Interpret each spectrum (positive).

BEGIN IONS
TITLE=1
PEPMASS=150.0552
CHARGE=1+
79.0545 1 C6H7+ (loss of C2HNO2)
93.0707 1
94.0654 1 C6H8N+ (loss of C2O2)
95.0493 2 C6H7O+ (loss of C2HNO)
97.0074 1
99.0036 3
105.0333 1 C7H5O+ (loss of CH3NO)
107.0494 1 C7H7O+ (loss of HNCO)
116.9664 1
121.0287 1 C7H5O2+ (loss of CH3N)
121.0655 1
122.0192 11
122.0603 14 C7H8NO+ (loss of CO)
123.0444 1 C7H7O2+ (loss of HCN)
132.0038 3
132.0445 2 C8H6NO+ (loss of H2O)
133.0285 3 C8H5O2+ (loss of NH3)
150.0553 100 C8H8NO2+ (precursor)
END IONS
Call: Ion formula C8H8NO2+; adduct and structure open. (p = 0.99). RT = 0.6 min

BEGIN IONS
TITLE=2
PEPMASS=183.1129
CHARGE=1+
72.9377 8
95.0495 5 C6H7O+ (loss of C3H8N2O)
110.0599 7 C6H8NO+ (loss of C3H7NO)
113.9639 15
123.0803 8 C8H11O+ (loss of CH4N2O)
124.0758 100 C7H10NO+ (loss of C2H5NO)
131.9744 12
137.0961 6
138.0921 13 C8H12NO+ (loss of CH3NO)
141.9776 9
155.9762 9
159.9692 9
166.0865 54 C9H12NO2+ (loss of NH3)
178.9692 6
183.1134 29 C9H15N2O2+ (precursor)
END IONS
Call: Ion formula C9H15N2O2+; adduct and structure open. (p = 1.00). RT = 1.3 min

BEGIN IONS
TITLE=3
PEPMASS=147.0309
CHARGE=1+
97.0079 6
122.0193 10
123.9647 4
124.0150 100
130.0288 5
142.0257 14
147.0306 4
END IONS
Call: Not annotated. RT = 1.5 min

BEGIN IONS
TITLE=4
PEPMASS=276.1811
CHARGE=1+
186.1178 8
198.1490 11 C11H20NO2+ (loss of C2H6O3)
216.1596 100 C11H22NO3+ (loss of C2H4O2)
217.1633 6
276.1808 36 C13H26NO5+ (precursor)
END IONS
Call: Likely formula C13H25NO5 ([M+H]+, ion C13H26NO5+). (p = 0.95). RT = 2.2 min

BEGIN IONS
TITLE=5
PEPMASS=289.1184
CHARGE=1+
90.9768 90
105.9373 10
128.1069 11
152.0704 12 C8H10NO2+
168.0809 12 C12H10N+
170.0963 60 C12H12N+
177.8156 11
180.0809 18 C13H10N+
188.0717 13 C11H10NO2+
210.0914 14 C14H12NO+ (loss of CH5NO3)
216.1023 100 C13H14NO2+ (loss of C2H3NO2)
220.9337 15
221.0565 12 C10H9N2O4+ (loss of C5H8)
228.1595 14
254.0783 12
272.0917 33 C15H14NO4+ (loss of NH3)
272.1861 12
282.3160 12
END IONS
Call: Ion formula C15H17N2O4+; adduct and structure open. (p = 0.97). RT = 2.2 min.
Chance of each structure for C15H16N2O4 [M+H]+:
- O=C(O)CCC1NC(C(=O)O)Cc2c1[nH]c1ccccc21 (13%)
- not listed (87%)

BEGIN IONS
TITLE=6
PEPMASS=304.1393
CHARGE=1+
57.0705 12 C4H9+
67.0258 5
72.0810 13 C4H10N+
73.0699 5
85.0649 11 C5H9O+
88.0394 100 C3H6NO2+
114.0550 17 C5H8NO2+
118.0500 13 C4H8NO3+
130.8917 6
156.0652 48 C7H10NO3+
174.0764 20 C7H12NO4+
182.8040 6
188.0712 8 C11H10NO2+
202.0708 26 C8H12NO5+
205.0979 7
220.0819 79 C8H14NO6+ (loss of C5H8O)
232.7629 6
END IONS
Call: Ion formula C13H22NO7+; adduct and structure open. (p = 0.94). RT = 2.3 min

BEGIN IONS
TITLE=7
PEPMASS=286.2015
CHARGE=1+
55.0548 5 C4H7+
80.9351 4
84.0807 10 C5H10N+
96.9563 4
100.0759 7 C5H10NO+
101.0597 9 C5H9O2+
109.1013 20 C8H13+
112.0759 31 C6H10NO+
114.0549 31 C5H8NO2+
129.1007 5
142.0863 9 C7H12NO2+
156.0657 44 C7H10NO3+
160.0975 6 C7H14NO3+
174.0767 16 C7H12NO4+
203.8008 5
268.1909 12 C15H26NO3+ (loss of H2O)
286.2024 100 C15H28NO4+ (precursor)
END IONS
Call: Ion formula C15H28NO4+; adduct and structure open. (p = 1.00). RT = 2.3 min

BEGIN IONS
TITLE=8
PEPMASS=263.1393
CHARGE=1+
78.0340 4 C5H4N+
90.8806 4
106.0288 100 C6H4NO+
108.0442 13 C6H6NO+
147.0442 5 C9H7O2+
156.1026 6 C8H14NO2+
263.1385 43 C14H19N2O3+ (precursor)
END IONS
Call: Likely formula C14H18N2O3 ([M+H]+, ion C14H19N2O3+). Likely class: Pyridines and derivatives. (p = 0.99). RT = 2.6 min.
Chance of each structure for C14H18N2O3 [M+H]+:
- 3-[1-(pyridine-3-carbonyl)piperidin-3-yl]propanoic acid, O=C(O)CCC1CCCN(C(=O)c2cccnc2)C1 (23%)
- 3-[1-(pyridine-3-carbonyl)piperidin-4-yl]propanoic acid, O=C(O)CCC1CCN(C(=O)c2cccnc2)CC1 (6%)
- not listed (71%)

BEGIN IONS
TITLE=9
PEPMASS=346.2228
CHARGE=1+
60.0449 5 C2H6NO+
101.0598 11 C5H9O2+
142.0862 29 C7H12NO2+
160.0969 100 C7H14NO3+
161.1005 4
204.0636 6
265.0858 8
311.0905 12
328.2125 14 C17H30NO5+ (loss of H2O)
346.2223 19 C17H32NO6+ (precursor)
END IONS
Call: Tentative composition C17H32NO6+. This ion alone may not settle the call. (p = 0.76). RT = 2.8 min

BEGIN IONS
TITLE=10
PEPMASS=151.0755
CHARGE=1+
67.0546 41 C5H7+ (loss of C4H4O2)
71.0495 9 C4H7O+ (loss of C5H4O)
79.0545 17 C6H7+ (loss of C3H4O2)
81.0700 40 C6H9+ (loss of C3H2O2)
83.0494 13 C5H7O+ (loss of C4H4O)
91.0543 30 C7H7+ (loss of C2H4O2)
93.0700 24 C7H9+ (loss of C2H2O2)
95.0492 10 C6H7O+ (loss of C3H4O)
95.0856 27 C7H11+ (loss of C2O2)
105.0700 42 C8H9+ (loss of CH2O2)
106.0651 9
107.0855 38 C8H11+ (loss of CO2)
109.0649 26 C7H9O+ (loss of C2H2O)
109.1014 21
123.0805 100 C8H11O+ (loss of CO)
133.1013 62
141.0908 13
151.0757 35 C9H11O2+ (precursor)
END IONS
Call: Ion formula C9H11O2+; adduct and structure open. (p = 1.00). RT = 2.9 min

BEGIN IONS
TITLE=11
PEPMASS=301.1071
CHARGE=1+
55.0184 6 C3H3O+
107.0491 34 C7H7O+
121.0283 20 C7H5O2+
123.0441 100 C7H7O2+
145.0647 5 C10H9O+
147.0441 10 C9H7O2+
161.0597 46 C10H9O2+
189.0546 5 C11H9O3+
207.0653 39 C11H11O4+ (loss of C6H6O)
223.0760 8 C15H11O2+ (loss of C2H6O3)
237.0913 6 C16H13O2+ (loss of CH2O2 + H2O)
241.0499 5 C14H9O4+ (loss of C3H8O)
241.0857 24 C15H13O3+ (loss of C2H4O2)
247.0752 31 C17H11O2+ (loss of 3 H2O)
265.0866 38 C17H13O3+ (loss of 2 H2O)
266.0909 5
283.0966 39 C17H15O4+ (loss of H2O)
301.1068 16 C17H17O5+ (precursor)
END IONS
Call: Likely formula C17H16O5 ([M+H]+, ion C17H17O5+). (p = 0.91). RT = 3.0 min

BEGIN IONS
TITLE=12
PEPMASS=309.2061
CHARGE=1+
57.0340 25 C3H5O+
67.0546 21 C5H7+
69.0702 26 C5H9+
79.0544 25 C6H7+
81.0701 85 C6H9+
93.0698 25 C7H9+
95.0491 26 C6H7O+
95.0854 32 C7H11+
99.0804 21 C6H11O+
105.0698 20 C8H9+
107.0855 25 C8H11+
109.0649 41 C7H9O+
121.1010 24 C9H13+
123.0806 46 C8H11O+
125.0960 27 C8H13O+
273.1860 36
291.1961 100 C18H27O3+ (loss of H2O)
309.2058 59 C18H29O4+ (precursor)
END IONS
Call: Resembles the [M+H-H2O]+ spectrum of FA 18:3;O2 (m/z 293.2111); the precursor differs by +O. 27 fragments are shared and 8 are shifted. That gives C18H29O4+. Probably an extra oxygen (hydroxylated or oxidized form); the site is not known. The link is tentative. RT = 3.6 min

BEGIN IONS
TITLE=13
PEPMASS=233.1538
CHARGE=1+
56.9559 5
59.0496 6 C3H7O+
67.0545 5 C5H7+
105.0699 9 C8H9+
107.0857 9 C8H11+
119.0862 8 C9H11+
121.1012 10 C9H13+
131.0858 9 C10H11+
133.1010 8 C10H13+
145.1015 12 C11H13+ (loss of C4H8O2)
173.1319 12 C13H17+ (loss of C2H4O2)
187.1483 15 C14H19+ (loss of CH2O2)
191.1434 7 C13H19O+ (loss of C2H2O)
210.9508 8
215.1441 31 C15H19O+ (loss of H2O)
215.1795 22
233.1538 100 C15H21O2+ (precursor)
END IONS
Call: Ion formula C15H21O2+; adduct and structure open. (p = 0.99). RT = 4.3 min

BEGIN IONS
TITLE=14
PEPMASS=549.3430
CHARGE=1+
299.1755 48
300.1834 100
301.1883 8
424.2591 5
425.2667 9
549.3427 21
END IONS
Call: Not annotated. RT = 4.3 min

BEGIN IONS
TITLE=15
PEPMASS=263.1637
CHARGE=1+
79.0543 13 C6H7+
81.0701 14 C6H9+
93.0698 13 C7H9+
95.0856 11 C7H11+
99.0440 10 C5H7O2+
107.0856 19 C8H11+
109.0649 49 C7H9O+
121.1014 19 C9H13+
131.0857 8 C10H11+
135.1168 12 C10H15+
137.0599 91 C8H9O2+
147.1166 9 C11H15+
199.1478 8 C15H19+ (loss of CH2O2 + H2O)
209.1325 8 C16H17+ (loss of 3 H2O)
217.1604 9
227.1436 9 C16H19O+ (loss of 2 H2O)
245.1535 27 C16H21O2+ (loss of H2O)
263.1635 100 C16H23O3+ (precursor)
END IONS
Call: Tentative composition C16H23O3+. (p = 0.78). RT = 4.4 min

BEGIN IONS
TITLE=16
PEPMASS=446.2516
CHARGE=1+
114.0725 2
118.0862 6 C5H12NO2+
138.8926 2
428.2419 24 C23H35NNaO5+ (loss of H2O)
429.2470 4
446.2516 100 C23H37NNaO6+ (precursor)
END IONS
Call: Ion formula C23H37NNaO6+; adduct and structure open. (p = 0.96). RT = 4.5 min.
Chance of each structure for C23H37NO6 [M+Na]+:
- CC(=CCCC(C)(O)CCCC1=CCN(CC(=O)O)C1=O)CCCC(C)CC(=O)O (14%)
- CC(=CCCC(C)(O)CCCC1=CC(=O)N(CC(=O)O)C1)CCCC(C)CC(=O)O (8%)
- not listed (78%)

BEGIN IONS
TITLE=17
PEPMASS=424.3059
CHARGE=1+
81.0700 8 C6H9+
86.0603 8 C4H8NO+
93.0703 10 C7H9+
166.1594 14 C11H20N+
212.1650 76 C12H22NO2+
220.1337 15 C13H18NO2+
238.1801 61 C14H24NO2+
256.1909 100 C14H26NO3+
363.2522 9 C22H35O4+ (loss of C2H7NO)
388.2493 12
405.9696 7
406.2592 14
424.3093 46 C24H42NO5+ (precursor)
END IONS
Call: Tentative composition C24H42NO5+. (p = 0.66). RT = 4.6 min

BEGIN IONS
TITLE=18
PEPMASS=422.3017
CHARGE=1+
67.0546 5 C5H7+
79.0543 7 C6H7+
81.0701 9 C6H9+
87.0442 6 C4H7O2+
93.0702 9 C7H9+
95.0857 9 C7H11+
107.0856 10 C8H11+
116.0034 5
121.1013 11 C9H13+
135.1167 9 C10H15+
146.0926 100 C5H12N3O2+
315.1209 5
375.4057 5
422.2993 20 C23H40N3O4+ (precursor)
END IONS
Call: Likely formula C23H39N3O4 ([M+H]+, ion C23H40N3O4+). (p = 0.70). RT = 4.8 min

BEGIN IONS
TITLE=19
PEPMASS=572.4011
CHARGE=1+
59.0496 61 C3H7O+
103.0754 15 C5H11O2+
107.9138 6
117.0910 8 C6H13O2+
128.9800 7
131.0704 100 C6H11O3+
END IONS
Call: Likely formula C27H54O11 ([M+NH4]+, ion C27H58NO11+). (p = 0.99). RT = 5.0 min.
Chance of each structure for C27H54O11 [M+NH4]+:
- CC(O)COC(C)COC(C)COC(C)COC(C)COC(C)COC(C)COC(C)COC(C)C(=O)O (in silico) (10%)
- CC(O)COC(C)COC(C)COC(C)C(=O)OC(C)COC(C)COC(C)COC(C)COC(C)CO (8%)
- CC(O)COC(C)COC(C)COC(C)COC(C)COC(C)COC(C)COC(C)COCCC(=O)O (7%)
- not listed (75%)

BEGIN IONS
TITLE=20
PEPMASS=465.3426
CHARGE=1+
57.0340 100 C3H5O+
59.0496 32 C3H7O+
99.0804 14 C6H11O+
112.9549 7
115.0754 17 C6H11O2+
123.0414 12
157.1225 24 C9H17O2+
224.1573 7
END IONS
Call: Ion formula C24H49O8+; adduct and structure open. (p = 0.99). RT = 5.6 min

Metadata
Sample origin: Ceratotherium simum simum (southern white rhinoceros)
MS platform: Q Exactive
Sample: latitude and longitude as deposited: 32.88 N, 117.23 W; sex: female; method: C18 reverse phase, positive ESI, Q Exactive; material: feces; setting: zoo; extract: methanol-water (1:1); health: healthy
Project: SD Zoo - Rhino fecal samples 2019
